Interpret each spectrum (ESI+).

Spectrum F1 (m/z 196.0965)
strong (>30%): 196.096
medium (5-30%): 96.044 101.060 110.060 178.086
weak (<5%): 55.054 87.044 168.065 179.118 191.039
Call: Main product ions: 101.060 C5H9O2+, 96.044 C5H6NO+. Composition C10H14NO3+; not identified further. Eluted at 432 s.
Possible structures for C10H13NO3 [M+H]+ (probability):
0.13 5-(4-oxo-1-pyridinyl)pentanoic acid, O=C(O)CCCCn1ccc(=O)cc1
0.03 O=C([O-])CCCC[n+]1cccc(O)c1 (in silico)
0.84 something else

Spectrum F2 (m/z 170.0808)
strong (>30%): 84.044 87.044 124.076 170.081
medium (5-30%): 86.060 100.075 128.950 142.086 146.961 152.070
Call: Composition C8H12NO3+; not identified further. Eluted at 432 s.

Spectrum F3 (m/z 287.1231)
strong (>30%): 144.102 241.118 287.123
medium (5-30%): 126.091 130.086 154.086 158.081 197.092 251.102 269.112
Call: Peaks explained: 269.112 C12H17N2O5+, 241.118 C11H17N2O4+, 154.086 C8H12NO2+, 144.102 C7H14NO2+. C12H19N2O6+; most likely C12H18N2O6 as [M+H]+. No structure assigned. Eluted at 432 s.

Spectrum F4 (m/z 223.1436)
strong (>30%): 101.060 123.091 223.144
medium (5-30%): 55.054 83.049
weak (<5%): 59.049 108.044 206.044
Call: Fragments: 123.091 C7H11N2+, 101.060 C5H9O2+. Best ion formula, uncertain: C12H19N2O2+. Eluted at 433 s.

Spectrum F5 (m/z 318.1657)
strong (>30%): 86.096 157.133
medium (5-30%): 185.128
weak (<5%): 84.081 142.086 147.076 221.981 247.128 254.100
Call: Fragment formulas: 185.128 C9H17N2O2+, 157.133 C8H17N2O+, 86.096 C5H12N+. C13H24N3O6+; most likely C13H23N3O6 as [M+H]+. No structure assigned. Eluted at 433 s.

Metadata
Species: Homo sapiens
Extract: wet
Treatment: vegan diet
Method: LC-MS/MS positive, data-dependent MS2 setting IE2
Material: stool
Dataset: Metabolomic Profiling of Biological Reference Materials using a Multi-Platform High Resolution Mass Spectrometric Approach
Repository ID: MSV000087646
